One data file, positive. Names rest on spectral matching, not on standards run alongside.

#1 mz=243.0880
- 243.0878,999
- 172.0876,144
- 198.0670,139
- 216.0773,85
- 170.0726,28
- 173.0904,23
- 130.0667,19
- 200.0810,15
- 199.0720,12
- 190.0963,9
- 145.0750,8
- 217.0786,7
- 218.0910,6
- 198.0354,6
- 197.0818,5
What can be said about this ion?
[M+H]+ of lumichrome (C12H10N4O2); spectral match. Cc1cc2nc3[nH]c(=O)[nH]c(=O)c3nc2cc1C. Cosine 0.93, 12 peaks. Observed at 3.3 min.
Assigned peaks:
243.0878 C12H11N4O2+ (precursor)
216.0773 C11H10N3O2+ loss of HCN
200.0810 C11H10N3O+ loss of HNCO
198.0670 C11H8N3O+ loss of CH3NO
197.0818 C11H9N4+ loss of CH2O2
172.0876 C10H10N3+ loss of C2HNO2
145.0750 C9H9N2+ loss of C3H2N2O2

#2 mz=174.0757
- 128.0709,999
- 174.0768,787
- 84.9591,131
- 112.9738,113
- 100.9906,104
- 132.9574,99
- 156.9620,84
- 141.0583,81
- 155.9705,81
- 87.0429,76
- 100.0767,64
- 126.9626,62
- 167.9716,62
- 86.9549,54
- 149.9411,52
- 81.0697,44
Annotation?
Likely formula C7H11NO4 ([M+H]+, ion C7H12NO4+). Confidence 0.92. Observed at 0.7 min.
Assigned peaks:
174.0768 C7H12NO4+ (precursor)
128.0709 C6H10NO2+ loss of CH2O2
87.0429 C4H7O2+ loss of C3H5NO2
81.0697 C6H9+ loss of CH3NO4

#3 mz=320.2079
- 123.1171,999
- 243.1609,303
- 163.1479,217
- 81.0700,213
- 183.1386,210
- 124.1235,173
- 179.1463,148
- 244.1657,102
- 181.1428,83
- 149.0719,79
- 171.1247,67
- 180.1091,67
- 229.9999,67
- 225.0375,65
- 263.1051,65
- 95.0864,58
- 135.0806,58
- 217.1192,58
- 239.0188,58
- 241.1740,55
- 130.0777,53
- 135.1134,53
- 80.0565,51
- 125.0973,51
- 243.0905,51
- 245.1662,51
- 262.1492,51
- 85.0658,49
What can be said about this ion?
Likely formula C15H26O6 ([M+NH4]+, ion C15H30NO6+). Confidence 0.94. Observed at 5.1 min.
Assigned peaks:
183.1386 C11H19O2+
163.1479 C12H19+
135.0806 C9H11O+
123.1171 C9H15+
81.0700 C6H9+

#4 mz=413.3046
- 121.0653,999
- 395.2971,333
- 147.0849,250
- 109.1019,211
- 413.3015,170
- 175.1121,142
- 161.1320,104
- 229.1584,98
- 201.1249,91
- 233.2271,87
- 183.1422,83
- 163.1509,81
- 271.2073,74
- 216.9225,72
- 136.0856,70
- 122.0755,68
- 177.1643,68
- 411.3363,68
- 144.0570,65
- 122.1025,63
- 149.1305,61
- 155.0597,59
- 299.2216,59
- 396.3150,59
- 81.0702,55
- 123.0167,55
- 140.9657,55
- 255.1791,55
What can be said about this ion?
The ion is C27H41O3+. Confidence 0.95. Observed at 6.7 min.
Assigned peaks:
413.3015 C27H41O3+ (precursor)
233.2271 C17H29+
229.1584 C16H21O+
177.1643 C13H21+
175.1121 C12H15O+
161.1320 C12H17+
121.0653 C8H9O+
109.1019 C8H13+
81.0702 C6H9+
Candidates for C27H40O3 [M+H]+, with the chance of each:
COc1ccc(C=C2CCC3C(C)(C)CCCC3(C)C2CCC(C)CC(=O)O)cc1: 0.09
CC(C)CCC1(O)OC2CC3C4CCC5=CC(=O)C=CC5(C)C4CCC3(C)C2C1C: 0.07
not listed: 0.84

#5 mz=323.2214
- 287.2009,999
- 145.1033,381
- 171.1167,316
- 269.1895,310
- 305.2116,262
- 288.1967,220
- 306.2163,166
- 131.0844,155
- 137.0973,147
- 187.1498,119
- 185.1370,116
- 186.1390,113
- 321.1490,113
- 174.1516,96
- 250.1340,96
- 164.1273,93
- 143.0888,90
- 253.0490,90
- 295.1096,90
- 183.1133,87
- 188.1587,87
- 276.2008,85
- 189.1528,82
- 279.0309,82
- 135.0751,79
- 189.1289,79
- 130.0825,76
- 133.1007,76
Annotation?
The ion is C19H31O4+. Confidence 0.99. Observed at 4.2 min.
Assigned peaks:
305.2116 C19H29O3+ loss of H2O
287.2009 C19H27O2+ loss of 2 H2O
269.1895 C19H25O+ loss of 3 H2O
186.1390 C14H18+•
171.1167 C13H15+
131.0844 C10H11+

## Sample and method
Organism: Homo sapiens
Instrument: maXis impact HD
Extract: 90% ethanol-water
Method: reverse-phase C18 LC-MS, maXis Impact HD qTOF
Material: stool (fecal swab)
Title: American Gut Phase 1 - Metabolomics
